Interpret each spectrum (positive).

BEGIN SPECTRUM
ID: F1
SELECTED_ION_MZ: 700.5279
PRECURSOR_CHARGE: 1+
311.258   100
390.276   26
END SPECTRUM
Ion formula C39H75NO7P+; adduct and structure open. (p = 1.00).

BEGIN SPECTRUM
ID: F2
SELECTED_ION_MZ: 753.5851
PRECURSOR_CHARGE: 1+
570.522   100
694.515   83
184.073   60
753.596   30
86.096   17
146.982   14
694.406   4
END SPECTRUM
Lipid SM 36:1;O2 (C41H83N2O6P, [M+Na]+); chains and positions are not fixed. (p = 0.95).

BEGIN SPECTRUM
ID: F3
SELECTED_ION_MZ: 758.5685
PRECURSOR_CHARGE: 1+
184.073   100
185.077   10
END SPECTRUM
Ion C42H81NO8P+, likely [M+H]+ of C42H80NO8P; structure open. (p = 0.94).

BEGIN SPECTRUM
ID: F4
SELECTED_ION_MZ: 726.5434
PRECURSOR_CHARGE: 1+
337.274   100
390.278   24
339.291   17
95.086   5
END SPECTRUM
Ion C41H77NO7P+, likely [M+H]+ of C41H76NO7P; structure open. (p = 0.99).

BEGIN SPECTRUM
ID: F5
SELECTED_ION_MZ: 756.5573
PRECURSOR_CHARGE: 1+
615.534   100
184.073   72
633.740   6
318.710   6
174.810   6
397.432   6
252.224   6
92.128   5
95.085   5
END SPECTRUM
Ion formula C42H79NO8P+; adduct and structure open. Class: Glycerophospholipids. (p = 1.00).

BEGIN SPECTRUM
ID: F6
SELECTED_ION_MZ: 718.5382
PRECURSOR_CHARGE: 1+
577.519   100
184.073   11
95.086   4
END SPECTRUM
Ion formula C39H77NO8P+; adduct and structure open. (p = 1.00).

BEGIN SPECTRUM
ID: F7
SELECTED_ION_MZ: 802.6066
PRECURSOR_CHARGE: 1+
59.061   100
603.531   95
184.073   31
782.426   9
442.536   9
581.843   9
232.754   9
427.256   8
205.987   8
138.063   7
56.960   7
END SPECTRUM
No confident match or formula.

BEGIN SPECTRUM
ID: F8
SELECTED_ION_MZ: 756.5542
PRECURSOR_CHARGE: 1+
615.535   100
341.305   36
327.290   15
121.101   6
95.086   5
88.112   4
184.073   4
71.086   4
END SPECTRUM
phosphatidylethanolamine; PE 37:3; C42H78NO8P; [M+H]+. Only the total of carbons and double bonds is known.

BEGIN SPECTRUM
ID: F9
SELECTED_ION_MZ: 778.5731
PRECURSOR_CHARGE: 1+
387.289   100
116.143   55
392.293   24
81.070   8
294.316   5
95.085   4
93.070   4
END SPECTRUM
C45H80NO7P, [M+H]+: PE O-40:6 or an isomer (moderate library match). Only the total of carbons and double bonds is known.

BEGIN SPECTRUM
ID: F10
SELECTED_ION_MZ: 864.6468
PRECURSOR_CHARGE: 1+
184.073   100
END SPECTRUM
Ion C50H91NO8P+, likely [M+H]+ of C50H90NO8P; structure open. (p = 0.92).

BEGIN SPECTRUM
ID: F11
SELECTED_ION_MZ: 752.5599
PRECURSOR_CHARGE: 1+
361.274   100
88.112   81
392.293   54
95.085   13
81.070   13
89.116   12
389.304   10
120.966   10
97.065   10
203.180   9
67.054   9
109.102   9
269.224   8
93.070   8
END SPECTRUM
Ion formula C43H79NO7P+; adduct and structure open. (p = 0.99).

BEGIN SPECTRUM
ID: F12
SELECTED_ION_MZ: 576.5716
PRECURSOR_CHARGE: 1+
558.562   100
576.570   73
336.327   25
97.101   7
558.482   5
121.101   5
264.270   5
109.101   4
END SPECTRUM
Ion formula C38H74NO2+; adduct and structure open. (p = 0.99).

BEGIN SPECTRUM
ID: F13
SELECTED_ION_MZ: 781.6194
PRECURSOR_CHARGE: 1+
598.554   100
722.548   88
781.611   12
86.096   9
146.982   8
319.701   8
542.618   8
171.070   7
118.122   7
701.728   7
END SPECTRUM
Ion C43H87N2NaO6P+, likely [M+Na]+ of C43H87N2O6P; structure open. (p = 0.94).

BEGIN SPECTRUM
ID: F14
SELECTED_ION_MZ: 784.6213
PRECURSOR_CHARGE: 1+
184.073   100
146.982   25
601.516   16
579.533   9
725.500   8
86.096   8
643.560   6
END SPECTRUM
Ion C45H87NO7P+, likely [M+H]+ of C45H86NO7P; structure open. (p = 0.90).

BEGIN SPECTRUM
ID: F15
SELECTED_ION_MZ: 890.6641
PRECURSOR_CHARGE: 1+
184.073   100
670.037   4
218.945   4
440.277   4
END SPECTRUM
phosphatidylcholine; PC 44:6; C52H92NO8P; [M+H]+. Only the total of carbons and double bonds is known.

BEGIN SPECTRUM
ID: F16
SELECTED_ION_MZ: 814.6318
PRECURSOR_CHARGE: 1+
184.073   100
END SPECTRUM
Ion C46H89NO8P+, likely [M+H]+ of C46H88NO8P; structure open. (p = 1.00).

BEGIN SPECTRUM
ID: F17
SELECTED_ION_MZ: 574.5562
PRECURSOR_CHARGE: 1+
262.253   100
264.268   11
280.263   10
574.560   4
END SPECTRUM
Ion formula C38H72NO2+; adduct and structure open. (p = 1.00).

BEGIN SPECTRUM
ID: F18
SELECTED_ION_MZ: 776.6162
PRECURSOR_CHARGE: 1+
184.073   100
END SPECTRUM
PC 35:0, C43H86NO8P, [M+H]+; phosphatidylcholine by its class-specific fragments. Sum composition; the individual chains are not resolved.

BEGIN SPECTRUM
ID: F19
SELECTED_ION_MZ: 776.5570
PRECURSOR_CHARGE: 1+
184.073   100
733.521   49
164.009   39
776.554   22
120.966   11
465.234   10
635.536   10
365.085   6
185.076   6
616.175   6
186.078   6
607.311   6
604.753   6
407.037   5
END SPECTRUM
Ion formula C43H80NNaO7P+; adduct and structure open. Class: Glycerophospholipids. Another ion of the same compound would help confirm this. (p = 0.98).

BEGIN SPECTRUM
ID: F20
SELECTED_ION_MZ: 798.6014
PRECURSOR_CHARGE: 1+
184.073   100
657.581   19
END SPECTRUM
Ion formula C45H85NO8P+; adduct and structure open. (p = 0.99).

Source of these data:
Sample origin: Homo sapiens
MS platform: Thermo Q Exactive Orbitrap
Genotype: THEM6 knockout 2 (CRISPR)
Extract: butanol-methanol 1:1
Material: prostate cancer cells
Strain: 22Rv1
Run details: chromatography: Reversed phase; Acquity CSH C18 (100 x 2.1mm, 1.7um); condition: 22rv1_T6_KO2
Data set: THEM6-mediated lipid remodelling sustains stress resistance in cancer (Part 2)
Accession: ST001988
